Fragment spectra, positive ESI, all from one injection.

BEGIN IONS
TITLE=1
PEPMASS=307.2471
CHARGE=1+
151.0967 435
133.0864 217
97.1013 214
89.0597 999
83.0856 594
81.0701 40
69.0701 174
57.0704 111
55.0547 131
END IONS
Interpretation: Ion C16H35O5+, likely [M+H]+ of C16H34O5; structure open. Confidence 0.92. Retention time: 4.3 min.
Annotated peaks: 55.0547 = C4H7+; 57.0704 = C4H9+; 69.0701 = C5H9+; 81.0701 = C6H9+; 83.0856 = C6H11+; 89.0597 = C4H9O2+; 97.1013 = C7H13+; 133.0864 = C6H13O3+; 151.0967 = C6H15O4+
Candidates for C16H34O5 [M+H]+, with the chance of each: 10-[2-[2-(2-hydroxyethoxy)ethoxy]ethoxy]decan-1-ol, OCCCCCCCCCCOCCOCCOCCO (in silico): 0.13; not listed: 0.87

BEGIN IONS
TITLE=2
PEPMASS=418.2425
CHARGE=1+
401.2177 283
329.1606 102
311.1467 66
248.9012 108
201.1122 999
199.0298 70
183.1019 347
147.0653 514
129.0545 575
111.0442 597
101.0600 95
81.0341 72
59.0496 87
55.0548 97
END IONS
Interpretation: The ion is C20H36NO8+. Confidence 1.00. Retention time: 5.3 min.
Annotated peaks: 55.0548 = C4H7+; 59.0496 = C3H7O+; 81.0341 = C5H5O+; 101.0600 = C5H9O2+; 111.0442 = C6H7O2+; 129.0545 = C6H9O3+; 147.0653 = C6H11O4+; 183.1019 = C10H15O3+; 201.1122 = C10H17O4+; 329.1606 = C16H25O7+; 401.2177 = C20H33O8+

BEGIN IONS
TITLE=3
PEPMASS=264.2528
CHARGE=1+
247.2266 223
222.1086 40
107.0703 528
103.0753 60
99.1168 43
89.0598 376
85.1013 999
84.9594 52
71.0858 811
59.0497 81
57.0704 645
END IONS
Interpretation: Ion C14H34NO3+, likely [M+NH4]+ of C14H30O3; structure open. Confidence 0.96. Retention time: 5.9 min.
Annotated peaks: 57.0704 = C4H9+; 59.0497 = C3H7O+; 71.0858 = C5H11+; 85.1013 = C6H13+; 99.1168 = C7H15+; 103.0753 = C5H11O2+; 107.0703 = C4H11O3+; 247.2266 = C14H31O3+
Candidates for C14H30O3 [M+NH4]+, with the chance of each: 2-(2-decoxyethoxy)ethanol, CCCCCCCCCCOCCOCCO: 0.13; 2-[2-(7-methylnonoxy)ethoxy]ethanol, CCC(C)CCCCCCOCCOCCO: 0.10; 2-[2-(8-methylnonoxy)ethoxy]ethanol, CC(C)CCCCCCCOCCOCCO: 0.05; 2-[2-(3-methylnonoxy)ethoxy]ethanol, CCCCCCC(C)CCOCCOCCO: 0.03; CC(C)CCCC(C)CCOCCOCCO (in silico): 0.03; not listed: 0.66

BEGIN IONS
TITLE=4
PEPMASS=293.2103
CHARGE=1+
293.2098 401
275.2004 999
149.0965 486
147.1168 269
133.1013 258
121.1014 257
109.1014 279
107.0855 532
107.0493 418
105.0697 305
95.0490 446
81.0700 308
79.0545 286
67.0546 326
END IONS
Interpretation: The ion is C18H29O3+. Confidence 1.00. Retention time: 5.2 min.
Annotated peaks: 67.0546 = C5H7+; 79.0545 = C6H7+; 81.0700 = C6H9+; 95.0490 = C6H7O+; 105.0697 = C8H9+; 107.0493 = C7H7O+; 107.0855 = C8H11+; 109.1014 = C8H13+; 121.1014 = C9H13+; 133.1013 = C10H13+; 147.1168 = C11H15+; 149.0965 = C10H13O+; 275.2004 = C18H27O2+; 293.2098 = C18H29O3+ precursor

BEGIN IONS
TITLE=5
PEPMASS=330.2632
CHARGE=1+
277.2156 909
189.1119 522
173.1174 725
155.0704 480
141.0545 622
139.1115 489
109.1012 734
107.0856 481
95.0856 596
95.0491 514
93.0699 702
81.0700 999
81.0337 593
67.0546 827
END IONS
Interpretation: Ion C18H36NO4+, likely [M+NH4]+ of C18H32O4; structure open. Confidence 0.95. Retention time: 5.5 min.
Annotated peaks: 67.0546 = C5H7+; 81.0337 = C5H5O+; 81.0700 = C6H9+; 93.0699 = C7H9+; 95.0491 = C6H7O+; 95.0856 = C7H11+; 107.0856 = C8H11+; 109.1012 = C8H13+; 139.1115 = C9H15O+; 141.0545 = C7H9O3+; 155.0704 = C8H11O3+; 173.1174 = C9H17O3+; 189.1119 = C9H17O4+; 277.2156 = C18H29O2+

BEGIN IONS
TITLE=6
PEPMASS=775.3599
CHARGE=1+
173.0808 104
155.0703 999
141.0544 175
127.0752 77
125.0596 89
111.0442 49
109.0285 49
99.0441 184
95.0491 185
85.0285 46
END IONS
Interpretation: Not annotated. Retention time: 5.7 min.

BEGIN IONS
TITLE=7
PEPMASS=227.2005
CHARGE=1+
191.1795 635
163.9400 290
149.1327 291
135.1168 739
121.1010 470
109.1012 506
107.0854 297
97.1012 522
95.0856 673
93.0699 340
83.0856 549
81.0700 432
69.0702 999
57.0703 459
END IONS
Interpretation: The ion is C14H27O2+. Confidence 1.00. Retention time: 5.4 min.
Annotated peaks: 57.0703 = C4H9+; 69.0702 = C5H9+; 81.0700 = C6H9+; 83.0856 = C6H11+; 93.0699 = C7H9+; 95.0856 = C7H11+; 97.1012 = C7H13+; 107.0854 = C8H11+; 109.1012 = C8H13+; 121.1010 = C9H13+; 149.1327 = C11H17+; 191.1795 = C14H23+

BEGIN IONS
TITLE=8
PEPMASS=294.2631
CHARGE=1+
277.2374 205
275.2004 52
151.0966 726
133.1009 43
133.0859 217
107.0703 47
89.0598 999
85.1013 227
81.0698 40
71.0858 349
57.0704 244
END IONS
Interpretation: Ion C15H36NO4+, likely [M+NH4]+ of C15H32O4; structure open. Confidence 0.96. Retention time: 5.8 min.
Annotated peaks: 57.0704 = C4H9+; 71.0858 = C5H11+; 81.0698 = C6H9+; 85.1013 = C6H13+; 107.0703 = C4H11O3+; 133.1009 = C10H13+; 151.0966 = C6H15O4+; 277.2374 = C15H33O4+
Candidates for C15H32O4 [M+NH4]+, with the chance of each: 2-[2-(2-nonoxyethoxy)ethoxy]ethanol, CCCCCCCCCOCCOCCOCCO: 0.49; 2-[2-[2-(7-methyloctoxy)ethoxy]ethoxy]ethanol, CC(C)CCCCCCOCCOCCOCCO: 0.04; 2-[2-[2-(6-methyloctoxy)ethoxy]ethoxy]ethanol, CCC(C)CCCCCOCCOCCOCCO: 0.04; not listed: 0.43

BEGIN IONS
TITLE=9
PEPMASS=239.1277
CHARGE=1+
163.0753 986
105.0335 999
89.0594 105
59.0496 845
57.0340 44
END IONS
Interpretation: Ion C13H19O4+, likely [M+H]+ of C13H18O4; structure open. Confidence 0.98. Retention time: 4.3 min.
Annotated peaks: 57.0340 = C3H5O+; 59.0496 = C3H7O+; 89.0594 = C4H9O2+; 105.0335 = C7H5O+; 163.0753 = C10H11O2+
Candidates for C13H18O4 [M+H]+, with the chance of each: 2-[2-(2-methoxyethoxy)ethoxy]-1-phenylethanone, COCCOCCOCC(=O)c1ccccc1: 0.14; 1-(2-hydroxypropoxy)propan-2-yl benzoate, CC(O)COCC(C)OC(=O)c1ccccc1: 0.09; not listed: 0.77

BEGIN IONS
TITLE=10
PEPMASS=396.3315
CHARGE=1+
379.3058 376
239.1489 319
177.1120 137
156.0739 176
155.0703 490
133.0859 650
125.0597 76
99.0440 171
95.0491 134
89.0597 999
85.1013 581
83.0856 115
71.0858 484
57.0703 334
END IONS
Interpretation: Ion C20H46NO6+, likely [M+NH4]+ of C20H42O6; structure open. Class: Organooxygen compounds. Confidence 0.95. Retention time: 5.8 min.
Annotated peaks: 57.0703 = C4H9+; 71.0858 = C5H11+; 83.0856 = C6H11+; 85.1013 = C6H13+; 89.0597 = C4H9O2+; 95.0491 = C6H7O+; 99.0440 = C5H7O2+; 125.0597 = C7H9O2+; 133.0859 = C6H13O3+; 155.0703 = C8H11O3+; 177.1120 = C8H17O4+; 239.1489 = C10H23O6+; 379.3058 = C20H43O6+
Candidates for C20H42O6 [M+NH4]+, with the chance of each: 2-[2-[2-[2-(2-decoxyethoxy)ethoxy]ethoxy]ethoxy]ethanol, CCCCCCCCCCOCCOCCOCCOCCOCCO: 0.52; CCCCC(C)CCCCOCCOCCOCCOCCOCCO: 0.06; CCCCCCC(C)CCOCCOCCOCCOCCOCCO: 0.05; CC(C)CCCCCCCOCCOCCOCCOCCOCCO: 0.04; CCCCCC(C)CCCOCCOCCOCCOCCOCCO: 0.04; not listed: 0.29

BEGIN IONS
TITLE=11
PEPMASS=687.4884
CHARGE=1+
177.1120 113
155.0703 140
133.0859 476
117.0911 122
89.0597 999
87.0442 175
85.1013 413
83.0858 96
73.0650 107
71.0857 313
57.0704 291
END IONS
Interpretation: Ion C34H71O13+, likely [M+H]+ of C34H70O13; structure open. Confidence 0.94. Retention time: 6.0 min.
Annotated peaks: 57.0704 = C4H9+; 71.0857 = C5H11+; 73.0650 = C4H9O+; 83.0858 = C6H11+; 85.1013 = C6H13+; 87.0442 = C4H7O2+; 89.0597 = C4H9O2+; 117.0911 = C6H13O2+; 133.0859 = C6H13O3+; 155.0703 = C8H11O3+; 177.1120 = C8H17O4+
Candidates for C34H70O13 [M+H]+, with the chance of each: CCCCCCCCCCOCCOCCOCCOCCOCCOCCOCCOCCOCCOCCOCCOCCO: 0.48; not listed: 0.52

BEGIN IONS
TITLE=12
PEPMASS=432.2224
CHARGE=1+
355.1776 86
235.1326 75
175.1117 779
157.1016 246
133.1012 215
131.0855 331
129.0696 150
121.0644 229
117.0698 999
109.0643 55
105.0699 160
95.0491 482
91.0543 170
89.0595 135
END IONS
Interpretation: Ion C20H34NO9+, likely [M+NH4]+ of C20H30O9; structure open. Confidence 0.97. Retention time: 4.4 min.
Annotated peaks: 89.0595 = C4H9O2+; 91.0543 = C7H7+; 95.0491 = C6H7O+; 105.0699 = C8H9+; 109.0643 = C7H9O+; 117.0698 = C9H9+; 121.0644 = C8H9O+; 129.0696 = C10H9+; 131.0855 = C10H11+; 133.1012 = C10H13+; 157.1016 = C12H13+; 175.1117 = C12H15O+; 235.1326 = C14H19O3+

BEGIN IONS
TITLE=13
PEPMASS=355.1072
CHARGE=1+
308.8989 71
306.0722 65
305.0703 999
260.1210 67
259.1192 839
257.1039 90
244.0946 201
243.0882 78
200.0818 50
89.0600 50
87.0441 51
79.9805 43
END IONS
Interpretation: Ion C14H19N4O5S+, likely [M+H]+ of C14H18N4O5S; structure open. Confidence 0.95. Retention time: 4.1 min.
Annotated peaks: 87.0441 = C4H7O2+; 89.0600 = C4H9O2+; 200.0818 = C11H10N3O+; 243.0882 = C12H11N4O2+; 244.0946 = C12H12N4O2+•; 257.1039 = C13H13N4O2+; 259.1192 = C13H15N4O2+; 305.0703 = C13H13N4O3S+

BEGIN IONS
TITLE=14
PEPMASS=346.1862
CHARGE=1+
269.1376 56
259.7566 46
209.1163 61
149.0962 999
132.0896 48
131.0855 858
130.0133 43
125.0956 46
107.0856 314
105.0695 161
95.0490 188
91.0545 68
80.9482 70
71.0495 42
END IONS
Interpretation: Ion C16H28NO7+, likely [M+NH4]+ of C16H24O7; structure open. Class: Carboxylic acids and derivatives. Confidence 0.97. Retention time: 4.0 min.
Annotated peaks: 71.0495 = C4H7O+; 91.0545 = C7H7+; 95.0490 = C6H7O+; 105.0695 = C8H9+; 107.0856 = C8H11+; 125.0956 = C8H13O+; 131.0855 = C10H11+; 149.0962 = C10H13O+; 209.1163 = C12H17O3+; 269.1376 = C14H21O5+

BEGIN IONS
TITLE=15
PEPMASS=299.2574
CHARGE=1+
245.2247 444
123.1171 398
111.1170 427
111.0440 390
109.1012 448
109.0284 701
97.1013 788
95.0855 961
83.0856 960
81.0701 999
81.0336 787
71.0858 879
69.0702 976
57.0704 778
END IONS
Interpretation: The ion is C18H35O3+. Confidence 1.00. Retention time: 5.8 min.
Annotated peaks: 57.0704 = C4H9+; 69.0702 = C5H9+; 71.0858 = C5H11+; 81.0336 = C5H5O+; 81.0701 = C6H9+; 83.0856 = C6H11+; 95.0855 = C7H11+; 97.1013 = C7H13+; 109.1012 = C8H13+; 111.0440 = C6H7O2+; 111.1170 = C8H15+; 123.1171 = C9H15+

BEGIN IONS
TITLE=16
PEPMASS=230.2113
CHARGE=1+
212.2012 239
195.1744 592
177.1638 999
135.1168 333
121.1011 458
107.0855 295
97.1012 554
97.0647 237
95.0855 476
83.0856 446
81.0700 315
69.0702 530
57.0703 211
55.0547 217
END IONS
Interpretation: The ion is C13H28NO2+. Confidence 0.99. Retention time: 4.5 min.
Annotated peaks: 55.0547 = C4H7+; 57.0703 = C4H9+; 69.0702 = C5H9+; 81.0700 = C6H9+; 83.0856 = C6H11+; 95.0855 = C7H11+; 97.0647 = C6H9O+; 97.1012 = C7H13+; 107.0855 = C8H11+; 121.1011 = C9H13+; 135.1168 = C10H15+; 177.1638 = C13H21+; 195.1744 = C13H23O+; 212.2012 = C13H26NO+

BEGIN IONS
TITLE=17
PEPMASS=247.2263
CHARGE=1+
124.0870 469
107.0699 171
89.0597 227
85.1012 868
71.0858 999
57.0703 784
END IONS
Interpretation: The ion is C14H31O3+. Confidence 0.99. Retention time: 5.9 min.
Annotated peaks: 57.0703 = C4H9+; 71.0858 = C5H11+; 85.1012 = C6H13+; 107.0699 = C4H11O3+

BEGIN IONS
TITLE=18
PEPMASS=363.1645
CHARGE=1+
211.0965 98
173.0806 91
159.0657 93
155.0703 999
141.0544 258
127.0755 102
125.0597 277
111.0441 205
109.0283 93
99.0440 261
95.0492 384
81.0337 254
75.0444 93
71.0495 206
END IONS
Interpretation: The ion is C16H27O9+. Confidence 0.98. Retention time: 5.5 min.
Annotated peaks: 71.0495 = C4H7O+; 75.0444 = C3H7O2+; 81.0337 = C5H5O+; 95.0492 = C6H7O+; 99.0440 = C5H7O2+; 109.0283 = C6H5O2+; 111.0441 = C6H7O2+; 125.0597 = C7H9O2+; 127.0755 = C7H11O2+; 141.0544 = C7H9O3+; 155.0703 = C8H11O3+; 159.0657 = C7H11O4+; 173.0806 = C8H13O4+; 211.0965 = C11H15O4+

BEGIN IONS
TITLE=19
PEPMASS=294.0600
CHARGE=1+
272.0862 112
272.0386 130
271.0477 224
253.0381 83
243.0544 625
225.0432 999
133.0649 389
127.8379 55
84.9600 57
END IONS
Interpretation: No confident match or formula. Retention time: 4.1 min.

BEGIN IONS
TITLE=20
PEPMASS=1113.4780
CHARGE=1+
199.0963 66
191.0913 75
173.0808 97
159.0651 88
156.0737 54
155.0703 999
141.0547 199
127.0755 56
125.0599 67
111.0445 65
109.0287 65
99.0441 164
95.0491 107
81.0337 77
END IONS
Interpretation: The ion is C46H81O30+. Another ion of the same compound would help confirm this. Confidence 0.92. Retention time: 5.6 min.
Annotated peaks: 81.0337 = C5H5O+; 95.0491 = C6H7O+; 99.0441 = C5H7O2+; 109.0287 = C6H5O2+; 111.0445 = C6H7O2+; 125.0599 = C7H9O2+; 127.0755 = C7H11O2+; 141.0547 = C7H9O3+; 155.0703 = C8H11O3+; 159.0651 = C7H11O4+; 173.0808 = C8H13O4+; 191.0913 = C8H15O5+; 199.0963 = C10H15O4+

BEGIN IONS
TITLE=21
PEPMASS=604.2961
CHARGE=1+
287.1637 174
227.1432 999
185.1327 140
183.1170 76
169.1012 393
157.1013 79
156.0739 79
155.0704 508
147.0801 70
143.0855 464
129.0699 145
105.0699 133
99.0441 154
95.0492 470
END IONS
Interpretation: Ion C28H46NO13+, likely [M+NH4]+ of C28H42O13; structure open. Confidence 0.95. Retention time: 5.0 min.
Annotated peaks: 95.0492 = C6H7O+; 99.0441 = C5H7O2+; 105.0699 = C8H9+; 129.0699 = C10H9+; 143.0855 = C11H11+; 147.0801 = C10H11O+; 155.0704 = C8H11O3+; 157.1013 = C12H13+; 169.1012 = C13H13+; 183.1170 = C14H15+; 185.1327 = C14H17+; 227.1432 = C16H19O+; 287.1637 = C18H23O3+

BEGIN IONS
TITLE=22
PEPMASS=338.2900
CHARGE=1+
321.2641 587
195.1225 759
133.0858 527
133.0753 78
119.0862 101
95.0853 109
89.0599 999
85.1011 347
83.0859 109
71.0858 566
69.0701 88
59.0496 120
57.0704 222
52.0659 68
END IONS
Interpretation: Ion C17H40NO5+, likely [M+NH4]+ of C17H36O5; structure open. Confidence 0.96. Retention time: 5.5 min.
Annotated peaks: 57.0704 = C4H9+; 59.0496 = C3H7O+; 69.0701 = C5H9+; 71.0858 = C5H11+; 83.0859 = C6H11+; 85.1011 = C6H13+; 95.0853 = C7H11+; 119.0862 = C9H11+; 195.1225 = C8H19O5+; 321.2641 = C17H37O5+
Candidates for C17H36O5 [M+NH4]+, with the chance of each: 2-[2-[2-(2-nonoxyethoxy)ethoxy]ethoxy]ethanol, CCCCCCCCCOCCOCCOCCOCCO: 0.29; 2-[2-[2-[2-(7-methyloctoxy)ethoxy]ethoxy]ethoxy]ethanol, CC(C)CCCCCCOCCOCCOCCOCCO: 0.18; 2-[2-[2-[2-(6-methyloctoxy)ethoxy]ethoxy]ethoxy]ethanol, CCC(C)CCCCCOCCOCCOCCOCCO: 0.09; not listed: 0.44

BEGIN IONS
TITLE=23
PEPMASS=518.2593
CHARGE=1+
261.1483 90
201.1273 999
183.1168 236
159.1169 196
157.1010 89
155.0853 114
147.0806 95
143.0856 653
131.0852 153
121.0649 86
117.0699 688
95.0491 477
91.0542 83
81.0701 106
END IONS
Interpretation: Ion C24H40NO11+, likely [M+NH4]+ of C24H36O11; structure open. Confidence 0.96. Retention time: 4.7 min.
Annotated peaks: 81.0701 = C6H9+; 91.0542 = C7H7+; 95.0491 = C6H7O+; 117.0699 = C9H9+; 121.0649 = C8H9O+; 131.0852 = C10H11+; 143.0856 = C11H11+; 147.0806 = C10H11O+; 155.0853 = C12H11+; 157.1010 = C12H13+; 159.1169 = C12H15+; 183.1168 = C14H15+; 201.1273 = C14H17O+; 261.1483 = C16H21O3+

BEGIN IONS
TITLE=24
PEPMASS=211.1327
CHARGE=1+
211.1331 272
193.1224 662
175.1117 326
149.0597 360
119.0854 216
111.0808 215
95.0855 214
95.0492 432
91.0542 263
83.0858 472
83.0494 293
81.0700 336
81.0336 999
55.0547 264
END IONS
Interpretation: The ion is C12H19O3+. Confidence 1.00. Retention time: 4.7 min.
Annotated peaks: 55.0547 = C4H7+; 81.0336 = C5H5O+; 81.0700 = C6H9+; 83.0494 = C5H7O+; 83.0858 = C6H11+; 91.0542 = C7H7+; 95.0492 = C6H7O+; 95.0855 = C7H11+; 111.0808 = C7H11O+; 119.0854 = C9H11+; 149.0597 = C9H9O2+; 175.1117 = C12H15O+; 193.1224 = C12H17O2+; 211.1331 = C12H19O3+ precursor

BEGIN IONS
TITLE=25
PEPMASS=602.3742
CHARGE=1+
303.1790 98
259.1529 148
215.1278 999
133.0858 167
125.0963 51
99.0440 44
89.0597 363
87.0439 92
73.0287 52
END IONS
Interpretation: Ion C27H56NO13+, likely [M+NH4]+ of C27H52O13; structure open. Confidence 0.96. Retention time: 4.1 min.
Annotated peaks: 73.0287 = C3H5O2+; 87.0439 = C4H7O2+; 89.0597 = C4H9O2+; 99.0440 = C5H7O2+; 125.0963 = C8H13O+; 133.0858 = C6H13O3+; 215.1278 = C11H19O4+; 259.1529 = C13H23O5+; 303.1790 = C15H27O6+
Candidates for C27H52O13 [M+NH4]+, with the chance of each: O=C(O)CCCCCCCC(=O)OCCOCCOCCOCCOCCOCCOCCOCCOCCO (in silico): 0.15; O=C(CCCCCCCC(=O)OCCOCCOCCOCCOCCO)OCCOCCOCCOCCO (in silico): 0.07; not listed: 0.78

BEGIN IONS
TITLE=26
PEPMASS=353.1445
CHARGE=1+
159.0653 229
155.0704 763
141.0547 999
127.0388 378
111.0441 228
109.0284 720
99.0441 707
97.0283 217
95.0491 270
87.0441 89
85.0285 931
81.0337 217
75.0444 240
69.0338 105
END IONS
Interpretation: The ion is C14H25O10+. Confidence 0.94. Retention time: 4.9 min.
Annotated peaks: 69.0338 = C4H5O+; 75.0444 = C3H7O2+; 81.0337 = C5H5O+; 85.0285 = C4H5O2+; 87.0441 = C4H7O2+; 95.0491 = C6H7O+; 97.0283 = C5H5O2+; 99.0441 = C5H7O2+; 109.0284 = C6H5O2+; 111.0441 = C6H7O2+; 127.0388 = C6H7O3+; 141.0547 = C7H9O3+; 155.0704 = C8H11O3+; 159.0653 = C7H11O4+

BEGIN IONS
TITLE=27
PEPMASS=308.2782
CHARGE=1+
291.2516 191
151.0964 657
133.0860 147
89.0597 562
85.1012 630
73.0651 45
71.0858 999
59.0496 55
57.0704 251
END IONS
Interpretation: Ion C16H38NO4+, likely [M+NH4]+ of C16H34O4; structure open. Confidence 0.96. Retention time: 5.8 min.
Annotated peaks: 57.0704 = C4H9+; 59.0496 = C3H7O+; 71.0858 = C5H11+; 73.0651 = C4H9O+; 85.1012 = C6H13+; 151.0964 = C6H15O4+; 291.2516 = C16H35O4+
Candidates for C16H34O4 [M+NH4]+, with the chance of each: 2-[2-(2-decoxyethoxy)ethoxy]ethanol, CCCCCCCCCCOCCOCCOCCO: 0.49; 2-[2-[2-(8-methylnonoxy)ethoxy]ethoxy]ethanol, CC(C)CCCCCCCOCCOCCOCCO: 0.14; 2-[2-[2-(3-methylnonoxy)ethoxy]ethoxy]ethanol, CCCCCCC(C)CCOCCOCCOCCO: 0.06; 2-[2-[2-(7-methylnonoxy)ethoxy]ethoxy]ethanol, CCC(C)CCCCCCOCCOCCOCCO: 0.04; not listed: 0.27

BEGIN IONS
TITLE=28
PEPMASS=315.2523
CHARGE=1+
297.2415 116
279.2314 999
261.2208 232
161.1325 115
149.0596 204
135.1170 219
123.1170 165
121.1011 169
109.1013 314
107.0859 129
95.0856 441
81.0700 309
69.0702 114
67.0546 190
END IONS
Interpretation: Ion C18H35O4+, likely [M+H]+ of C18H34O4; structure open. Confidence 0.80. Retention time: 5.3 min.
Annotated peaks: 67.0546 = C5H7+; 69.0702 = C5H9+; 81.0700 = C6H9+; 95.0856 = C7H11+; 107.0859 = C8H11+; 109.1013 = C8H13+; 121.1011 = C9H13+; 123.1170 = C9H15+; 135.1170 = C10H15+; 161.1325 = C12H17+; 261.2208 = C18H29O+; 279.2314 = C18H31O2+; 297.2415 = C18H33O3+
Candidates for C18H34O4 [M+H]+, with the chance of each: 18-hydroxy-(9,10)-epoxy-octadecanoate, O=C(O)CCCCCCCC1OC1CCCCCCCCO: 0.10; not listed: 0.90

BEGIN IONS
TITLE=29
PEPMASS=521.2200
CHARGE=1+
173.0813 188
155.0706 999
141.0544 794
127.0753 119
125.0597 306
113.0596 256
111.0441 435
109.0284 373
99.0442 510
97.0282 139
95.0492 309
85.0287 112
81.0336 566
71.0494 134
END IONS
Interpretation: The ion is C23H37O13+. Confidence 0.93. Retention time: 5.3 min.
Annotated peaks: 71.0494 = C4H7O+; 81.0336 = C5H5O+; 85.0287 = C4H5O2+; 95.0492 = C6H7O+; 97.0282 = C5H5O2+; 99.0442 = C5H7O2+; 109.0284 = C6H5O2+; 111.0441 = C6H7O2+; 113.0596 = C6H9O2+; 125.0597 = C7H9O2+; 127.0753 = C7H11O2+; 141.0544 = C7H9O3+; 155.0706 = C8H11O3+; 173.0813 = C8H13O4+

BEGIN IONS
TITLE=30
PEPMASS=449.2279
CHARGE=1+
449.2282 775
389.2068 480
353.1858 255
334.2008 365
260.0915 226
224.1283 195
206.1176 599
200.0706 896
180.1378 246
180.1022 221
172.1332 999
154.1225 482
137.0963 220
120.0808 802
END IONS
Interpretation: Ion C23H33N2O7+, likely [M+H]+ of C23H32N2O7; structure open. Confidence 0.90. Retention time: 4.1 min.
Annotated peaks: 120.0808 = C8H10N+; 137.0963 = C9H13O+; 154.1225 = C9H16NO+; 172.1332 = C9H18NO2+; 180.1022 = C10H14NO2+; 180.1378 = C11H18NO+; 200.0706 = C12H10NO2+; 206.1176 = C12H16NO2+; 224.1283 = C12H18NO3+; 260.0915 = C14H14NO4+; 334.2008 = C19H28NO4+; 353.1858 = C21H25N2O3+; 389.2068 = C21H29N2O5+; 449.2282 = C23H33N2O7+ precursor

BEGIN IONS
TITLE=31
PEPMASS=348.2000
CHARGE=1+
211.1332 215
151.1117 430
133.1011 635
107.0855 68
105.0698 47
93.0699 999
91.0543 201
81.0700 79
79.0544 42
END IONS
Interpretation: Ion C16H30NO7+, likely [M+NH4]+ of C16H26O7; structure open. Confidence 0.97. Retention time: 4.2 min.
Annotated peaks: 79.0544 = C6H7+; 81.0700 = C6H9+; 91.0543 = C7H7+; 93.0699 = C7H9+; 105.0698 = C8H9+; 107.0855 = C8H11+; 133.1011 = C10H13+; 151.1117 = C10H15O+; 211.1332 = C12H19O3+

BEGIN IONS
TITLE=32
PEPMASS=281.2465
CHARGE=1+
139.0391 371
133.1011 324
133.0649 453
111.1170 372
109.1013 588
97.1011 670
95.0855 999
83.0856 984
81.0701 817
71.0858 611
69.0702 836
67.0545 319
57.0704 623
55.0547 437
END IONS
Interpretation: The ion is C18H33O2+. Class: Fatty Acyls. Confidence 1.00. Retention time: 5.9 min.
Annotated peaks: 55.0547 = C4H7+; 57.0704 = C4H9+; 67.0545 = C5H7+; 69.0702 = C5H9+; 71.0858 = C5H11+; 81.0701 = C6H9+; 83.0856 = C6H11+; 95.0855 = C7H11+; 97.1011 = C7H13+; 109.1013 = C8H13+; 111.1170 = C8H15+; 133.1011 = C10H13+

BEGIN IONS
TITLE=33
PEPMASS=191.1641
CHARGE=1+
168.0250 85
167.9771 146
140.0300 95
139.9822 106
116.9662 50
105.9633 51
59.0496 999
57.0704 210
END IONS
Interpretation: Ion C10H23O3+, likely [M+H]+ of C10H22O3; structure open. Confidence 0.99. Retention time: 4.0 min.
Annotated peaks: 57.0704 = C4H9+; 59.0496 = C3H7O+
Candidates for C10H22O3 [M+H]+, with the chance of each: 1-(1-butoxypropan-2-yloxy)propan-2-ol, CCCCOCC(C)OCC(C)O: 0.21; 3-(3-butoxypropoxy)propan-1-ol, CCCCOCCCOCCCO (in silico): 0.05; 2-(2-butoxypropoxy)propan-1-ol, CCCCOC(C)COC(C)CO: 0.04; not listed: 0.70

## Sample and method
Species: Homo sapiens
Instrument: Q Exactive
Preparation in this study: Saliva dried, resuspended in 80% methanol-20% water, diluted 5x, injected in 50% MeOH; C18 reverse-phase UHPLC, Thermo Q Exactive, positive ESI, data-dependent MS/MS.
Sample metadata: material: saliva; time: 12:00 h; extract: 80% methanol
Project: SEED - Saliva Dataset
Keywords: saliva, human, SEED
Accession: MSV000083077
